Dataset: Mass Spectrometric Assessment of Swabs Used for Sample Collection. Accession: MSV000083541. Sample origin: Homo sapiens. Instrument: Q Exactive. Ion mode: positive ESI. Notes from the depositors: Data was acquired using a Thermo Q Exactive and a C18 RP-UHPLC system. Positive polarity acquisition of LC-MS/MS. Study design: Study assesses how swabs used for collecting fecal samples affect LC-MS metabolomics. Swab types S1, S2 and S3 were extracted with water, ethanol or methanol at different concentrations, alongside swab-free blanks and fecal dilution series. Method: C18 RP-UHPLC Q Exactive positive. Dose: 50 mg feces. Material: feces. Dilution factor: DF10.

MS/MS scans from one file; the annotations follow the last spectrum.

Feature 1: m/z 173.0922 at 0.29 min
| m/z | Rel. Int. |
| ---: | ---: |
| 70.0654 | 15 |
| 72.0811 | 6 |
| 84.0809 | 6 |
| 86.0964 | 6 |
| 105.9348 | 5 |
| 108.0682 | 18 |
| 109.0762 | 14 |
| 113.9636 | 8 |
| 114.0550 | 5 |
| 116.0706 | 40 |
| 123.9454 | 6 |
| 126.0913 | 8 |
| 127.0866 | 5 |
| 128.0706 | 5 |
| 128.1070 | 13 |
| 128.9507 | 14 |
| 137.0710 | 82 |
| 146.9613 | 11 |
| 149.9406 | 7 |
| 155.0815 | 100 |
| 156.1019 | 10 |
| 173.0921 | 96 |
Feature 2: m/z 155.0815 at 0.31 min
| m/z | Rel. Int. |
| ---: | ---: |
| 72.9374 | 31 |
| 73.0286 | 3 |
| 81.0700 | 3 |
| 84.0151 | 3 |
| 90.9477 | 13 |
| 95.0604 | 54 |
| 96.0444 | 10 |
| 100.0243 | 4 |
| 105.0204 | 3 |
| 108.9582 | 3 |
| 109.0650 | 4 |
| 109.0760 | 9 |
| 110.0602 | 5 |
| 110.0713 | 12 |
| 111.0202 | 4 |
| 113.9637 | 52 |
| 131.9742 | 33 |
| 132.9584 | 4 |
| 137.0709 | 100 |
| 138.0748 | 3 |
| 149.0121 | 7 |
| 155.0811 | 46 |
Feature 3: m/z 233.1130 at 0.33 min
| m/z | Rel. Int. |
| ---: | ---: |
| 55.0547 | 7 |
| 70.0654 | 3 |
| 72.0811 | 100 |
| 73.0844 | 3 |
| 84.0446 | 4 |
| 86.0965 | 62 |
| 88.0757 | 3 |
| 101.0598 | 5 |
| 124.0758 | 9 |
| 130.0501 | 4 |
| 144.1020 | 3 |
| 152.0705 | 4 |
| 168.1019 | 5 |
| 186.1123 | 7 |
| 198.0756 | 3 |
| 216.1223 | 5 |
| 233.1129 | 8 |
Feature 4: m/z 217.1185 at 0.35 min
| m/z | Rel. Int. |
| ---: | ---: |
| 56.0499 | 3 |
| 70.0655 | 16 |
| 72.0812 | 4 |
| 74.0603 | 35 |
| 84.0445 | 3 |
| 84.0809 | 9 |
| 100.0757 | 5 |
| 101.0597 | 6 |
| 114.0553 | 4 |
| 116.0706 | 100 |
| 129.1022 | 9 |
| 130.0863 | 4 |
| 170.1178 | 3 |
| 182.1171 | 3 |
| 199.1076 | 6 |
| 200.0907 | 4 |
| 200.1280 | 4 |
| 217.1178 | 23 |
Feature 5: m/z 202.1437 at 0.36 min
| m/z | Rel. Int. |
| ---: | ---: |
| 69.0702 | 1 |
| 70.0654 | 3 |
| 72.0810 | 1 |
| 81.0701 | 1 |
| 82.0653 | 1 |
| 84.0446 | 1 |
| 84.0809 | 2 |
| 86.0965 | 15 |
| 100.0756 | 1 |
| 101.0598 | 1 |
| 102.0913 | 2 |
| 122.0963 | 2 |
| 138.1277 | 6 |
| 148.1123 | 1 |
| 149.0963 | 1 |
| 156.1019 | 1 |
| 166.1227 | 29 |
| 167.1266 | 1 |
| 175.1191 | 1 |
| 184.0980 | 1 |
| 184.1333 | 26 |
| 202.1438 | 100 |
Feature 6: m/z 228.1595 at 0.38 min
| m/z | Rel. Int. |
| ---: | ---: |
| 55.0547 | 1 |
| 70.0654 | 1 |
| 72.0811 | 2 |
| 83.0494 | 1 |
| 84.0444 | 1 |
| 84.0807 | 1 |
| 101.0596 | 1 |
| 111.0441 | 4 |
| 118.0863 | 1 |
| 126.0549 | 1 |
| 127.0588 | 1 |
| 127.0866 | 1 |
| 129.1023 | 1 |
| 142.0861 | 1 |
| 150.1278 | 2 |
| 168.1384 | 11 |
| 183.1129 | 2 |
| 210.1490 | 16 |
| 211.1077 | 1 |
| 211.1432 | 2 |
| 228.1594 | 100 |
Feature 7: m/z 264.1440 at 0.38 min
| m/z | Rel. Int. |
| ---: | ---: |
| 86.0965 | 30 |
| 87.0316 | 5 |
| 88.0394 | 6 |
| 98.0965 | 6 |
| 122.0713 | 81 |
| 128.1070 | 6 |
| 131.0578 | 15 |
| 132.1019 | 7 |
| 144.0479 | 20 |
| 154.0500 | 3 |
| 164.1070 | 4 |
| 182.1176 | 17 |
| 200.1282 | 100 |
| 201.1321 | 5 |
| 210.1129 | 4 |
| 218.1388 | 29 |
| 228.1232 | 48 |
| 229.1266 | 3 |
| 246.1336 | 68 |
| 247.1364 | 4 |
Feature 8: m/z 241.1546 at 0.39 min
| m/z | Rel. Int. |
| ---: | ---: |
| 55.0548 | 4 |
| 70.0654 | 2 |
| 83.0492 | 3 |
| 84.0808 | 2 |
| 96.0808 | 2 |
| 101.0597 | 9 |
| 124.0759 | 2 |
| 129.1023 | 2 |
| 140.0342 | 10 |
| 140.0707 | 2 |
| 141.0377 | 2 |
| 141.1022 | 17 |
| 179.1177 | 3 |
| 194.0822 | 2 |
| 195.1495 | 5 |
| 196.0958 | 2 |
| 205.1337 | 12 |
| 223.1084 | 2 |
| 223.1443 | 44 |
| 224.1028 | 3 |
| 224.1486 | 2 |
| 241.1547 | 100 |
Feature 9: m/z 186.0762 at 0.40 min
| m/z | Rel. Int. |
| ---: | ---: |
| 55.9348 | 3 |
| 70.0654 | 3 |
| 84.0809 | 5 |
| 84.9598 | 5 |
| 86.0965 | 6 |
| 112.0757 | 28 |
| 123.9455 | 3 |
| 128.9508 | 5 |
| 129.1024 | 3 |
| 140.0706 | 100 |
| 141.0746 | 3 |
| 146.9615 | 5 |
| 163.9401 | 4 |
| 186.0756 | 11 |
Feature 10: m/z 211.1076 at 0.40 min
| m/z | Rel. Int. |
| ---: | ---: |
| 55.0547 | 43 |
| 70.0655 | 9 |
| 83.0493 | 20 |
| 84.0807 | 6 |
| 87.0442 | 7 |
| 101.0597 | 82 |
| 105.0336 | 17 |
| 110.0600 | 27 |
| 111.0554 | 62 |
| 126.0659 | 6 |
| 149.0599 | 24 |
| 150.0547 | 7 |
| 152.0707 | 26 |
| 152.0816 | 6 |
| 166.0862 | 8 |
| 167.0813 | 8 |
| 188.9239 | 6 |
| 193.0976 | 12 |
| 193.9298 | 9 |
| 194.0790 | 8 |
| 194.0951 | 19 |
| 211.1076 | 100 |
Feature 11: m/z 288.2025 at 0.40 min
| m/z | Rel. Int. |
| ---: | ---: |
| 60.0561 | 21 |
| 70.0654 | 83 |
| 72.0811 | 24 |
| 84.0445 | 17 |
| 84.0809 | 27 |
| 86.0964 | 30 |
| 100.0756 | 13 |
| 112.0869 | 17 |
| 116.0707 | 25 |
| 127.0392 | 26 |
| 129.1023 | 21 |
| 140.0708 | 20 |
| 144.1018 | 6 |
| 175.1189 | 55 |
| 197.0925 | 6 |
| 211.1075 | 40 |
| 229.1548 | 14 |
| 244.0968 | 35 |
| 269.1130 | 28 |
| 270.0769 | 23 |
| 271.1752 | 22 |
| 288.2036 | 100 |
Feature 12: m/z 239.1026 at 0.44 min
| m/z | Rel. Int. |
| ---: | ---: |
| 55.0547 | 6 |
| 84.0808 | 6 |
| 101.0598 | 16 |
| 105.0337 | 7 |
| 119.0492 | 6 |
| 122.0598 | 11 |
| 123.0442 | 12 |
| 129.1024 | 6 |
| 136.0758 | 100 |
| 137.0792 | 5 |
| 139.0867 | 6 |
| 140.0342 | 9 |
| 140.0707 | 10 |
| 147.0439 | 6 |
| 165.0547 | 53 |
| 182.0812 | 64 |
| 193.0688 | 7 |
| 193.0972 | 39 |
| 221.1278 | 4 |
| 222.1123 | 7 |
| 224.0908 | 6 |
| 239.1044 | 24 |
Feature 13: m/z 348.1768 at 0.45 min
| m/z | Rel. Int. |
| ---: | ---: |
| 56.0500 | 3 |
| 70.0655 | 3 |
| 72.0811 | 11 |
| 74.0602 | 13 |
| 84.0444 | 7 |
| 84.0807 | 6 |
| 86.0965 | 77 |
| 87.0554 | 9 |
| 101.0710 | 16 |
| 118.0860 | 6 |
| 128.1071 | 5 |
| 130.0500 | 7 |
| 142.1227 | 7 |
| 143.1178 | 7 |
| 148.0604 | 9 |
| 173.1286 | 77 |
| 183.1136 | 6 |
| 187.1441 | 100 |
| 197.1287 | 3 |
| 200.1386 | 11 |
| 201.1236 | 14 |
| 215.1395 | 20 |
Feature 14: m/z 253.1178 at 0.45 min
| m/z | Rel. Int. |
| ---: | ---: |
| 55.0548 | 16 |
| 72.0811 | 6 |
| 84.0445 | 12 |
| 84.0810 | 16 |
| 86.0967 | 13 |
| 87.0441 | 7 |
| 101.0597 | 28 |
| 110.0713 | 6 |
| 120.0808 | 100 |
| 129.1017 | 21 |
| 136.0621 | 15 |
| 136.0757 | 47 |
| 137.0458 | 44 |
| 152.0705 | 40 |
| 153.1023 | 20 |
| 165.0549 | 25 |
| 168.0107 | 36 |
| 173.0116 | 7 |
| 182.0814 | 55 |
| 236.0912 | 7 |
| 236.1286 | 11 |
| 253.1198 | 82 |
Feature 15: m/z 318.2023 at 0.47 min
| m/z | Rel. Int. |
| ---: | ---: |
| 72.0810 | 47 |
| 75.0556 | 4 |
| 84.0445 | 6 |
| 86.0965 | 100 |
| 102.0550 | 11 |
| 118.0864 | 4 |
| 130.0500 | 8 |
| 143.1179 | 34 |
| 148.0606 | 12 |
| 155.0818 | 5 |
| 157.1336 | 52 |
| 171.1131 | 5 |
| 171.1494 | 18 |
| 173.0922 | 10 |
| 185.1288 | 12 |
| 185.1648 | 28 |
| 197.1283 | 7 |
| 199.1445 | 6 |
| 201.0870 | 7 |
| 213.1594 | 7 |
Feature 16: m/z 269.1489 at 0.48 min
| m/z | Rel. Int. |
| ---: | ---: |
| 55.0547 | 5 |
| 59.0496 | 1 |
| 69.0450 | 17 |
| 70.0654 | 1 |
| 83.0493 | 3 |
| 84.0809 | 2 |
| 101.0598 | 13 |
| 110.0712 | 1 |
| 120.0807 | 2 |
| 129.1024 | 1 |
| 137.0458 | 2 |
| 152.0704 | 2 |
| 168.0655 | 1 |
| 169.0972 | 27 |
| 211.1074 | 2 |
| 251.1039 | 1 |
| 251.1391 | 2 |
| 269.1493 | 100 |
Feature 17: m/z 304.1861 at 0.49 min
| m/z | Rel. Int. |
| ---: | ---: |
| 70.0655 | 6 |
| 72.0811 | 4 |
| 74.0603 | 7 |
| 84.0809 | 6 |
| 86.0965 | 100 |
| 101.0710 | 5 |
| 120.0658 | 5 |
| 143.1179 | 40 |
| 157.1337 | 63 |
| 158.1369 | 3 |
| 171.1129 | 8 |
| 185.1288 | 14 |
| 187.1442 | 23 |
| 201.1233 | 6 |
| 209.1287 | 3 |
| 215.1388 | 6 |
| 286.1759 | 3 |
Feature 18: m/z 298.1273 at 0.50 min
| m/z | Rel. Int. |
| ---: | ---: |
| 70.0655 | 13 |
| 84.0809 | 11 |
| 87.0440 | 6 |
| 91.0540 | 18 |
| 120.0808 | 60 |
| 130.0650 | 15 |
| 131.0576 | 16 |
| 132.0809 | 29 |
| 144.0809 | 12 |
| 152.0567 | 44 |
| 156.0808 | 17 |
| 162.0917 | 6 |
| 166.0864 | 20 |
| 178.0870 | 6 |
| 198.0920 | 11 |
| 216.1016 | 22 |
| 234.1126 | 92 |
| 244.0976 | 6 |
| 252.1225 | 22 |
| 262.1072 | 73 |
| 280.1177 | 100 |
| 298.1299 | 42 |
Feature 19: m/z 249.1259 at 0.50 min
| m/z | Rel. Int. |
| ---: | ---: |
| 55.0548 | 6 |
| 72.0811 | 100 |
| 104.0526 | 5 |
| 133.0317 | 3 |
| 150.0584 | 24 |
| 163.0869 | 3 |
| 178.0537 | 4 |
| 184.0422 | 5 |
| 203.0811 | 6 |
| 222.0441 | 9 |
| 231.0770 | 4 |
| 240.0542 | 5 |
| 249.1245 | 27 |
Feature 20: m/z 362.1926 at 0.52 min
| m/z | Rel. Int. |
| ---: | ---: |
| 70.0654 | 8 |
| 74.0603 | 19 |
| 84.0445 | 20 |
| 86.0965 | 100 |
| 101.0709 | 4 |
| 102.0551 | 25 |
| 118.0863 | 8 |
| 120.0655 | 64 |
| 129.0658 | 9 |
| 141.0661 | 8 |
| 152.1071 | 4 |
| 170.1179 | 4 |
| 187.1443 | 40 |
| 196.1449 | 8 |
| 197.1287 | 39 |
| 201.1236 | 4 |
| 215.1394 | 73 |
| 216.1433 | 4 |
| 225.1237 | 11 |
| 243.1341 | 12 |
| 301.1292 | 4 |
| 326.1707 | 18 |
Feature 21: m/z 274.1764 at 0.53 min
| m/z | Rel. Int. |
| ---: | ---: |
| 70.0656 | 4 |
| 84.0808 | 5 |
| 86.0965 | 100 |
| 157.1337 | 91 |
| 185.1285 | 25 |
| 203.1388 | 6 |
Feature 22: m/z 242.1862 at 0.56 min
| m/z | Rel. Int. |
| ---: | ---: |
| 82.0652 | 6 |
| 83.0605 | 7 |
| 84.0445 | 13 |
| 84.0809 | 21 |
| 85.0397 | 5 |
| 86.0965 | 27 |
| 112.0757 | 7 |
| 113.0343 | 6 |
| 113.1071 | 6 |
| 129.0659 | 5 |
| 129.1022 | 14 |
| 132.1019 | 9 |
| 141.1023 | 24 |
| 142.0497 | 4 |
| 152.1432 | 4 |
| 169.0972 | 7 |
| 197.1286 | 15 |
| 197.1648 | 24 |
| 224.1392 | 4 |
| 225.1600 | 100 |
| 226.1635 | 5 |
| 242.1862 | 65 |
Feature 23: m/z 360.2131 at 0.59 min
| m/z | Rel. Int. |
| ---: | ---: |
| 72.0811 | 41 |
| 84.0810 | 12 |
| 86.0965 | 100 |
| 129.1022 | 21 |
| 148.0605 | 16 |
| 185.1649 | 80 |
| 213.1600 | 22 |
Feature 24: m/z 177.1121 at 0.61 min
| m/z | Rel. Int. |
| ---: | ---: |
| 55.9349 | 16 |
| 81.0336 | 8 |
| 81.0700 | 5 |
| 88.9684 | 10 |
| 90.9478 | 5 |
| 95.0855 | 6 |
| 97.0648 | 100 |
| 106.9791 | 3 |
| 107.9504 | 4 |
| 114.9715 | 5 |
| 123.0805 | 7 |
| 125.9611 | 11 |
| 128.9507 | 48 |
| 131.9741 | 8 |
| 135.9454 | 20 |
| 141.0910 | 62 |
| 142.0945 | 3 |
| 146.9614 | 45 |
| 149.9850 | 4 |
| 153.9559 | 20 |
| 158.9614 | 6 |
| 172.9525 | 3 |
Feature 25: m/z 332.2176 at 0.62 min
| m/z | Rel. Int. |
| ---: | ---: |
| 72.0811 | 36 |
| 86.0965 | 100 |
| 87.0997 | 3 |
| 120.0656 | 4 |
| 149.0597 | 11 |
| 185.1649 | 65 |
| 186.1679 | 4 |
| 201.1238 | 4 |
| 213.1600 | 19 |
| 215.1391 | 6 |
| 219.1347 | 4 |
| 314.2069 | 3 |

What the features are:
1 (173.0922): C7H13N2O3+; most likely C7H12N2O3 as [M+H]+. No structure assigned.
Chance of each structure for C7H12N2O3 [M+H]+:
4-(1H-imidazol-5-yl)butane-1,2,3-triol, OCC(O)C(O)Cc1cnc[nH]1: 38%
none of these: 62%
Assigned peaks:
m/z 70.0654 C4H8N+ loss of C3H5NO3
m/z 72.0811 C4H10N+ loss of C3H3NO3
m/z 84.0809 C5H10N+ loss of C2H3NO3
m/z 86.0964 C5H12N+ loss of C2HNO3
m/z 108.0682 C6H8N2+•
m/z 109.0762 C6H9N2+ loss of CH2O2 + H2O
m/z 114.0550 C5H8NO2+ loss of C2H5NO
m/z 116.0706 C5H10NO2+ loss of C2H3NO
m/z 127.0866 C6H11N2O+ loss of CH2O2
m/z 128.0706 C6H10NO2+ loss of CH3NO
m/z 137.0710 C7H9N2O+ loss of 2 H2O
m/z 155.0815 C7H11N2O2+ loss of H2O
m/z 173.0921 precursor
2 (155.0815): C7H11N2O2+; most likely C7H10N2O2 as [M+H]+. No structure assigned.
Assigned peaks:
m/z 95.0604 C5H7N2+ loss of C2H4O2
m/z 96.0444 C5H6NO+ loss of C2H5NO
m/z 109.0760 C6H9N2+ loss of CH2O2
m/z 110.0602 C6H8NO+ loss of CH3NO
m/z 137.0709 C7H9N2O+ loss of H2O
m/z 155.0811 precursor
3 (233.1130): C9H17N2O5+; most likely C9H16N2O5 as [M+H]+. No structure assigned.
Assigned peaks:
m/z 55.0547 C4H7+ loss of C5H10N2O5
m/z 72.0811 C4H10N+ loss of C5H7NO5
m/z 84.0446 C4H6NO+ loss of C5H11NO4
m/z 86.0965 C5H12N+ loss of C4H5NO5
m/z 101.0598 C5H9O2+ loss of C4H8N2O3
m/z 124.0758 C7H10NO+ loss of C2H7NO4
m/z 130.0501 C5H8NO3+ loss of C4H9NO2
m/z 152.0705 C8H10NO2+ loss of CH7NO3
m/z 233.1129 precursor
4 (217.1185): C9H17N2O4+; most likely C9H16N2O4 as [M+H]+. No structure assigned.
Chance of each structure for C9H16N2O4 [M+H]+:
H-thr-pro-oh, CC(O)C(N)C(=O)N1CCCC1C(=O)O: 46%
none of these: 54%
Assigned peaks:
m/z 70.0655 C4H8N+ loss of C5H9NO4
m/z 74.0603 C3H8NO+ loss of C6H9NO3
m/z 84.0809 C5H10N+ loss of C4H7NO4
m/z 100.0757 C5H10NO+ loss of C4H7NO3
m/z 101.0597 C5H9O2+ loss of C4H8N2O2
m/z 116.0706 C5H10NO2+ loss of C4H7NO2
m/z 129.1022 C6H13N2O+ loss of C3H4O3
m/z 130.0863 C6H12NO2+ loss of C3H5NO2
m/z 199.1076 C9H15N2O3+ loss of H2O
m/z 217.1178 precursor
5 (202.1437): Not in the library, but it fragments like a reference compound (CC(O)CNCCCCCC(=O)O) offset by +12.0000 = +C. So [M+H]+ of C10H19NO3. The formula is firmer than the structure.
Assigned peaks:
m/z 69.0702 C5H9+ loss of C5H11NO3
m/z 70.0654 C4H8N+ loss of C6H12O3
m/z 81.0701 C6H9+ loss of C4H11NO3
m/z 84.0809 C5H10N+ loss of C5H10O3
m/z 138.1277 C9H16N+ loss of CH2O2 + H2O
m/z 148.1123 C10H14N+ loss of 3 H2O
m/z 166.1227 C10H16NO+ loss of 2 H2O
m/z 184.1333 C10H18NO2+ loss of H2O
m/z 202.1438 precursor
6 (228.1595): C12H22NO3+; most likely C12H21NO3 as [M+H]+. No structure assigned.
Assigned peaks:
m/z 70.0654 C4H8N+ loss of C8H14O3
m/z 72.0811 C4H10N+ loss of C8H12O3
m/z 83.0494 C5H7O+ loss of C7H15NO2
m/z 84.0444 C4H6NO+ loss of C8H16O2
m/z 84.0807 C5H10N+ loss of C7H12O3
m/z 101.0596 C5H9O2+ loss of C7H13NO
m/z 111.0441 C6H7O2+ loss of C6H15NO
m/z 118.0863 C5H12NO2+ loss of C7H10O
m/z 126.0549 C6H8NO2+ loss of C6H14O
m/z 142.0861 C7H12NO2+ loss of C5H10O
m/z 150.1278 C10H16N+ loss of C2H6O3
m/z 168.1384 C10H18NO+ loss of C2H4O2
m/z 210.1490 C12H20NO2+ loss of H2O
m/z 228.1594 precursor
7 (264.1440): C11H22NO6+; most likely C11H21NO6 as [M+H]+. No structure assigned.
Chance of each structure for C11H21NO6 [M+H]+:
CC(C)CC(NCC(=O)C(O)C(O)CO)C(=O)O: 19%
CC(C)CC(NCC1(O)OCC(O)C1O)C(=O)O (in silico): 6%
none of these: 75%
Assigned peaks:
m/z 86.0965 C5H12N+ loss of C6H10O6
m/z 88.0394 C3H6NO2+ loss of C8H16O4
m/z 98.0965 C6H12N+ loss of C5H10O6
m/z 128.1070 C7H14NO+ loss of C4H8O5
m/z 132.1019 C6H14NO2+ loss of C5H8O4
m/z 182.1176 C10H16NO2+ loss of CH6O4
m/z 200.1282 C10H18NO3+ loss of CH2O2 + H2O
m/z 210.1129 C11H16NO3+ loss of 3 H2O
m/z 218.1388 C10H20NO4+ loss of CH2O2
m/z 228.1232 C11H18NO4+ loss of 2 H2O
m/z 246.1336 C11H20NO5+ loss of H2O
8 (241.1546): The ion is C12H21N2O3+.
Chance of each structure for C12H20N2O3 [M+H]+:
O=C(O)CCCCN1CCCC2C(=O)NCC21: 18%
none of these: 82%
Assigned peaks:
m/z 55.0548 C4H7+ loss of C8H14N2O3
m/z 70.0654 C4H8N+ loss of C8H13NO3
m/z 83.0492 C5H7O+ loss of C7H14N2O2
m/z 84.0808 C5H10N+ loss of C7H11NO3
m/z 96.0808 C6H10N+ loss of C6H11NO3
m/z 101.0597 C5H9O2+ loss of C7H12N2O
m/z 124.0759 C7H10NO+ loss of C5H11NO2
m/z 129.1023 C6H13N2O+ loss of C6H8O2
m/z 140.0342 C6H6NO3+ loss of C6H15N
m/z 140.0707 C7H10NO2+ loss of C5H11NO
m/z 141.1022 C7H13N2O+ loss of C5H8O2
m/z 179.1177 C10H15N2O+ loss of C2H6O2
m/z 195.1495 C11H19N2O+ loss of CH2O2
m/z 196.0958 C10H14NO3+ loss of C2H7N
m/z 205.1337 C12H17N2O+ loss of 2 H2O
m/z 223.1443 C12H19N2O2+ loss of H2O
m/z 241.1547 precursor
9 (186.0762): The ion is C8H12NO4+.
Chance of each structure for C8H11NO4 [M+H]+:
1-(2-oxopropanoyl)pyrrolidine-2-carboxylic acid, CC(=O)C(=O)N1CCCC1C(=O)O: 23%
none of these: 77%
Assigned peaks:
m/z 84.0809 C5H10N+ loss of C3H2O4
m/z 86.0965 C5H12N+ loss of C3O4
m/z 112.0757 C6H10NO+ loss of C2H2O3
m/z 140.0706 C7H10NO2+ loss of CH2O2
m/z 186.0756 precursor
10 (211.1076): Ion formula probably C10H15N2O3+.
Assigned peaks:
m/z 55.0547 C4H7+ loss of C6H8N2O3
m/z 70.0655 C4H8N+ loss of C6H7NO3
m/z 83.0493 C5H7O+ loss of C5H8N2O2
m/z 84.0807 C5H10N+ loss of C5H5NO3
m/z 87.0442 C4H7O2+ loss of C6H8N2O
m/z 101.0597 C5H9O2+ loss of C5H6N2O
m/z 105.0336 C7H5O+ loss of C3H10N2O2
m/z 110.0600 C6H8NO+ loss of C4H7NO2
m/z 111.0554 C5H7N2O+ loss of C5H8O2
m/z 149.0599 C9H9O2+ loss of CH6N2O
m/z 150.0547 C8H8NO2+ loss of C2H7NO
m/z 152.0707 C8H10NO2+ loss of C2H5NO
m/z 166.0862 C9H12NO2+ loss of CH3NO
m/z 167.0813 C8H11N2O2+ loss of C2H4O
m/z 193.0976 C10H13N2O2+ loss of H2O
m/z 211.1076 precursor
11 (288.2025): C12H26N5O3+; most likely C12H25N5O3 as [M+H]+. No structure assigned.
Assigned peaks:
m/z 70.0654 C4H8N+
m/z 72.0811 C4H10N+
m/z 84.0445 C4H6NO+
m/z 84.0809 C5H10N+
m/z 86.0964 C5H12N+
m/z 100.0756 C5H10NO+ loss of C7H16N4O2
m/z 112.0869 C5H10N3+ loss of C7H16N2O3
m/z 116.0707 C5H10NO2+ loss of C7H16N4O
m/z 127.0392 C6H7O3+ loss of C6H19N5
m/z 129.1023 C6H13N2O+ loss of C6H13N3O2
m/z 140.0708 C7H10NO2+ loss of C5H16N4O
m/z 144.1018 C7H14NO2+ loss of C5H12N4O
m/z 175.1189 C6H15N4O2+ loss of C6H11NO
m/z 229.1548 C11H21N2O3+ loss of CH5N3
m/z 271.1752 C12H23N4O3+ loss of NH3
m/z 288.2036 precursor
12 (239.1026): C11H14N2O4, [M+H]+: Gly-Tyr or an isomer (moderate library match). NCC(O)=NC(Cc1ccc(O)cc1)C(=O)O.
Assigned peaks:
m/z 84.0808 C5H10N+ loss of C6H5NO4
m/z 119.0492 C8H7O+ loss of C3H8N2O3
m/z 123.0442 C7H7O2+ loss of C4H8N2O2
m/z 136.0758 C8H10NO+ loss of C3H5NO3
m/z 140.0342 C6H6NO3+ loss of C5H9NO
m/z 140.0707 C7H10NO2+ loss of C4H5NO2
m/z 147.0439 C9H7O2+ loss of C2H8N2O2
m/z 165.0547 C9H9O3+ loss of C2H6N2O
m/z 182.0812 C9H12NO3+ loss of C2H3NO
m/z 193.0972 C10H13N2O2+ loss of CH2O2
m/z 239.1044 precursor
13 (348.1768): C14H26N3O7+; most likely C14H25N3O7 as [M+H]+. No structure assigned. Class: Polypeptides.
Assigned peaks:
m/z 72.0811 C4H10N+
m/z 74.0602 C3H8NO+
m/z 84.0444 C4H6NO+
m/z 84.0807 C5H10N+
m/z 86.0965 C5H12N+
m/z 87.0554 C3H7N2O+
m/z 101.0710 C4H9N2O+
m/z 118.0860 C5H12NO2+
m/z 128.1071 C7H14NO+
m/z 130.0500 C5H8NO3+
m/z 142.1227 C8H16NO+
m/z 143.1178 C7H15N2O+
m/z 148.0604 C5H10NO4+
m/z 173.1286 C8H17N2O2+ loss of C6H9NO5
m/z 183.1136 C9H15N2O2+ loss of C5H11NO5
m/z 187.1441 C9H19N2O2+ loss of C5H7NO5
m/z 200.1386 C9H18N3O2+ loss of C5H8O5
m/z 201.1236 C9H17N2O3+ loss of C5H9NO4
m/z 215.1395 C10H19N2O3+ loss of C4H7NO4
14 (253.1178): C12H17N2O4+; most likely C12H16N2O4 as [M+H]+. No structure assigned.
Chance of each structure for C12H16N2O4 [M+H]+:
CC(N)C(=O)NC(Cc1ccc(O)cc1)C(=O)O: 44%
H-Beta-Ala-Tyr-OH, NCCC(=O)NC(Cc1ccc(O)cc1)C(=O)O: 11%
CNCC(=O)NC(Cc1ccc(O)cc1)C(=O)O: 3%
none of these: 42%
Assigned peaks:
m/z 55.0548 C4H7+ loss of C8H10N2O4
m/z 72.0811 C4H10N+ loss of C8H7NO4
m/z 84.0445 C4H6NO+ loss of C8H11NO3
m/z 84.0810 C5H10N+ loss of C7H7NO4
m/z 86.0967 C5H12N+ loss of C7H5NO4
m/z 87.0441 C4H7O2+ loss of C8H10N2O2
m/z 101.0597 C5H9O2+ loss of C7H8N2O2
m/z 120.0808 C8H10N+ loss of C4H7NO4
m/z 129.1017 C6H13N2O+ loss of C6H4O3
m/z 136.0621 C7H8N2O+•
m/z 136.0757 C8H10NO+ loss of C4H7NO3
m/z 152.0705 C8H10NO2+ loss of C4H7NO2
m/z 153.1023 C8H13N2O+ loss of C4H4O3
m/z 165.0549 C9H9O3+ loss of C3H8N2O
m/z 182.0814 C9H12NO3+ loss of C3H5NO
m/z 236.0912 C12H14NO4+ loss of NH3
m/z 253.1198 precursor
15 (318.2023): C14H28N3O5+; most likely C14H27N3O5 as [M+H]+. No structure assigned.
Assigned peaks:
m/z 72.0810 C4H10N+
m/z 84.0445 C4H6NO+
m/z 86.0965 C5H12N+
m/z 102.0550 C4H8NO2+
m/z 130.0500 C5H8NO3+ loss of C9H20N2O2
m/z 143.1179 C7H15N2O+ loss of C7H13NO4
m/z 148.0606 C5H10NO4+ loss of C9H18N2O
m/z 155.0818 C7H11N2O2+ loss of C7H17NO3
m/z 157.1336 C8H17N2O+ loss of C6H11NO4
m/z 171.1131 C8H15N2O2+ loss of C6H13NO3
m/z 171.1494 C9H19N2O+ loss of C5H9NO4
m/z 173.0922 C7H13N2O3+ loss of C7H15NO2
m/z 185.1288 C9H17N2O2+ loss of C5H11NO3
m/z 185.1648 C10H21N2O+ loss of C4H7NO4
m/z 197.1283 C10H17N2O2+ loss of C4H11NO3
m/z 199.1445 C10H19N2O2+ loss of C4H9NO3
m/z 201.0870 C8H13N2O4+ loss of C6H15NO
m/z 213.1594 C11H21N2O2+ loss of C3H7NO3
16 (269.1489): Ion formula probably C13H21N2O4+. Another ion of the same compound would help confirm this.
Assigned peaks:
m/z 55.0547 C4H7+
m/z 59.0496 C3H7O+
m/z 69.0450 C3H5N2+
m/z 70.0654 C4H8N+ loss of C9H13NO4
m/z 83.0493 C5H7O+ loss of C8H14N2O3
m/z 84.0809 C5H10N+ loss of C8H11NO4
m/z 101.0598 C5H9O2+ loss of C8H12N2O2
m/z 120.0807 C8H10N+ loss of C5H11NO4
m/z 129.1024 C6H13N2O+ loss of C7H8O3
m/z 152.0704 C8H10NO2+ loss of C5H11NO2
m/z 168.0655 C8H10NO3+ loss of C5H11NO
m/z 169.0972 C8H13N2O2+ loss of C5H8O2
m/z 211.1074 C10H15N2O3+ loss of C3H6O
m/z 251.1391 C13H19N2O3+ loss of H2O
m/z 269.1493 precursor
17 (304.1861): C13H26N3O5+; most likely C13H25N3O5 as [M+H]+. No structure assigned.
Chance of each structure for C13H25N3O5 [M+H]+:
Ile-Ala-Thr, CCC(C)C(N)C(=O)NC(C)C(=O)NC(C(=O)O)C(C)O: 24%
Leu-Ala-Thr, CC(C)CC(N)C(=O)NC(C)C(=O)NC(C(=O)O)C(C)O: 6%
none of these: 70%
Assigned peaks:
m/z 70.0655 C4H8N+
m/z 74.0603 C3H8NO+
m/z 84.0809 C5H10N+
m/z 86.0965 C5H12N+
m/z 101.0710 C4H9N2O+
m/z 120.0658 C4H10NO3+ loss of C9H16N2O2
m/z 143.1179 C7H15N2O+ loss of C6H11NO4
m/z 157.1337 C8H17N2O+ loss of C5H9NO4
m/z 171.1129 C8H15N2O2+ loss of C5H11NO3
m/z 185.1288 C9H17N2O2+ loss of C4H9NO3
m/z 187.1442 C9H19N2O2+ loss of C4H7NO3
m/z 201.1233 C9H17N2O3+ loss of C4H9NO2
m/z 215.1388 C10H19N2O3+ loss of C3H7NO2
18 (298.1273): C14H20NO6+; most likely C14H19NO6 as [M+H]+. No structure assigned.
Chance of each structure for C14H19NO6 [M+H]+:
O=C(O)C(Cc1ccccc1)NCC1(O)OCC(O)C1O: 24%
O=C(O)C(Cc1ccccc1)NCC(=O)C(O)C(O)CO: 19%
none of these: 57%
Assigned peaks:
m/z 70.0655 C4H8N+
m/z 84.0809 C5H10N+
m/z 87.0440 C4H7O2+
m/z 91.0540 C7H7+
m/z 120.0808 C8H10N+ loss of C6H10O6
m/z 130.0650 C9H8N+ loss of C5H12O6
m/z 132.0809 C9H10N+ loss of C5H10O6
m/z 144.0809 C10H10N+ loss of C4H10O6
m/z 156.0808 C11H10N+ loss of C3H10O6
m/z 162.0917 C10H12NO+ loss of C4H8O5
m/z 166.0864 C9H12NO2+ loss of C5H8O4
m/z 178.0870 C10H12NO2+ loss of C4H8O4
m/z 198.0920 C13H12NO+ loss of CH8O5
m/z 216.1016 C13H14NO2+ loss of CH6O4
m/z 234.1126 C13H16NO3+ loss of CH2O2 + H2O
m/z 244.0976 C14H14NO3+ loss of 3 H2O
m/z 252.1225 C13H18NO4+ loss of CH2O2
m/z 262.1072 C14H16NO4+ loss of 2 H2O
m/z 280.1177 C14H18NO5+ loss of H2O
m/z 298.1299 precursor
19 (249.1259): Level 3: C10H20N2O3S | [M+H]+ | CSCCC(NC(=O)C(N)C(C)C)C(=O)O or isomer.
Assigned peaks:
m/z 55.0548 C4H7+ loss of C6H14N2O3S
m/z 72.0811 C4H10N+ loss of C6H11NO3S
m/z 104.0526 C4H10NS+ loss of C6H11NO3
m/z 133.0317 C5H9O2S+ loss of C5H12N2O
m/z 150.0584 C5H12NO2S+ loss of C5H9NO
m/z 249.1245 precursor
20 (362.1926): C15H28N3O7+; most likely C15H27N3O7 as [M+H]+. No structure assigned. Class: Polypeptides.
Chance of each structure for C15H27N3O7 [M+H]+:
Leu-Thr-Glu, CC(C)CC(N)C(=O)NC(C(=O)NC(CCC(=O)O)C(=O)O)C(C)O: 12%
Ile-Thr-Glu, CCC(C)C(N)C(=O)NC(C(=O)NC(CCC(=O)O)C(=O)O)C(C)O: 9%
none of these: 79%
Assigned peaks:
m/z 70.0654 C4H8N+
m/z 74.0603 C3H8NO+
m/z 84.0445 C4H6NO+
m/z 86.0965 C5H12N+
m/z 101.0709 C4H9N2O+
m/z 102.0551 C4H8NO2+
m/z 118.0863 C5H12NO2+
m/z 120.0655 C4H10NO3+
m/z 129.0658 C5H9N2O2+
m/z 141.0661 C6H9N2O2+
m/z 187.1443 C9H19N2O2+ loss of C6H9NO5
m/z 196.1449 C10H18N3O+ loss of C5H10O6
m/z 197.1287 C10H17N2O2+ loss of C5H11NO5
m/z 215.1394 C10H19N2O3+ loss of C5H9NO4
m/z 225.1237 C11H17N2O3+ loss of C4H11NO4
m/z 243.1341 C11H19N2O4+ loss of C4H9NO3
m/z 301.1292 C14H21O7+ loss of CH7N3
m/z 326.1707 C15H24N3O5+ loss of 2 H2O
21 (274.1764): C12H24N3O4+; most likely C12H23N3O4 as [M+H]+. No structure assigned.
Chance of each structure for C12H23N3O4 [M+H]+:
Ile-Ala-Ala, CCC(C)C(N)C(=O)NC(C)C(=O)NC(C)C(=O)O: 15%
Leu-Ala-Ala, CC(C)CC(N)C(=O)NC(C)C(=O)NC(C)C(=O)O: 11%
none of these: 74%
Assigned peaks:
m/z 70.0656 C4H8N+
m/z 84.0808 C5H10N+ loss of C7H14N2O4
m/z 86.0965 C5H12N+ loss of C7H12N2O4
m/z 157.1337 C8H17N2O+ loss of C4H7NO3
m/z 185.1285 C9H17N2O2+ loss of C3H7NO2
m/z 203.1388 C9H19N2O3+ loss of C3H5NO
22 (242.1862): C12H24N3O2+; most likely C12H23N3O2 as [M+H]+. No structure assigned.
Chance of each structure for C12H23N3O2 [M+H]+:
3-(4-aminobutyl)-6-(2-methylpropyl)piperazine-2,5-dione, CC(C)CC1NC(=O)C(CCCCN)NC1=O: 40%
3-(4-aminobutyl)-6-[(2S)-butan-2-yl]piperazine-2,5-dione, CCC(C)C1NC(=O)C(CCCCN)NC1=O (in silico): 10%
none of these: 50%
Assigned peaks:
m/z 82.0652 C5H8N+ loss of C7H16N2O2
m/z 83.0605 C4H7N2+ loss of C8H17NO2
m/z 84.0445 C4H6NO+ loss of C8H18N2O
m/z 84.0809 C5H10N+ loss of C7H14N2O2
m/z 85.0397 C3H5N2O+ loss of C9H19NO
m/z 86.0965 C5H12N+ loss of C7H12N2O2
m/z 112.0757 C6H10NO+ loss of C6H14N2O
m/z 113.0343 C4H5N2O2+ loss of C8H19N
m/z 113.1071 C6H13N2+ loss of C6H11NO2
m/z 129.0659 C5H9N2O2+ loss of C7H15N
m/z 129.1022 C6H13N2O+ loss of C6H11NO
m/z 132.1019 C6H14NO2+ loss of C6H10N2
m/z 141.1023 C7H13N2O+ loss of C5H11NO
m/z 152.1432 C10H18N+ loss of C2H6N2O2
m/z 169.0972 C8H13N2O2+ loss of C4H11N
m/z 197.1286 C10H17N2O2+ loss of C2H7N
m/z 197.1648 C11H21N2O+ loss of CH3NO
m/z 225.1600 C12H21N2O2+ loss of NH3
m/z 242.1862 precursor
23 (360.2131): C16H30N3O6+; most likely C16H29N3O6 as [M+H]+. No structure assigned.
Chance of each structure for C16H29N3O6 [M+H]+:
Ile-Val-Glu, CCC(C)C(N)C(=O)NC(C(=O)NC(CCC(=O)O)C(=O)O)C(C)C: 48%
Leu-Val-Glu, CC(C)CC(N)C(=O)NC(C(=O)NC(CCC(=O)O)C(=O)O)C(C)C: 6%
Val-Ile-Glu, CCC(C)C(NC(=O)C(N)C(C)C)C(=O)NC(CCC(=O)O)C(=O)O: 4%
none of these: 42%
Assigned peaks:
m/z 72.0811 C4H10N+
m/z 84.0810 C5H10N+
m/z 86.0965 C5H12N+
m/z 129.1022 C6H13N2O+
m/z 148.0605 C5H10NO4+
m/z 185.1649 C10H21N2O+ loss of C6H9NO5
m/z 213.1600 C11H21N2O2+ loss of C5H9NO4
24 (177.1121): C8H17O4+; most likely C8H16O4 as [M+H]+. No structure assigned.
Chance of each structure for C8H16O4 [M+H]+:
CC(O)C1(O)CCC(O)OC1C (in silico): 6%
2,4,6-trimethyloxane-3,4,5-triol, CC1OC(C)C(O)C(C)(O)C1O: 5%
2,3,5,6-tetramethyl-1,4-dioxane-2,5-diol, CC1OC(C)(O)C(C)OC1(C)O: 5%
none of these: 84%
Assigned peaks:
m/z 81.0336 C5H5O+ loss of C3H12O3
m/z 81.0700 C6H9+ loss of C2H8O4
m/z 95.0855 C7H11+ loss of CH6O4
m/z 97.0648 C6H9O+ loss of C2H8O3
m/z 123.0805 C8H11O+ loss of 3 H2O
m/z 141.0910 C8H13O2+ loss of 2 H2O
25 (332.2176): C15H30N3O5+; most likely C15H29N3O5 as [M+H]+. No structure assigned.
Assigned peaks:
m/z 72.0811 C4H10N+
m/z 86.0965 C5H12N+
m/z 149.0597 C9H9O2+ loss of C6H21N3O3
m/z 185.1649 C10H21N2O+ loss of C5H9NO4
m/z 213.1600 C11H21N2O2+ loss of C4H9NO3
m/z 215.1391 C10H19N2O3+ loss of C5H11NO2
m/z 219.1347 C9H19N2O4+ loss of C6H11NO
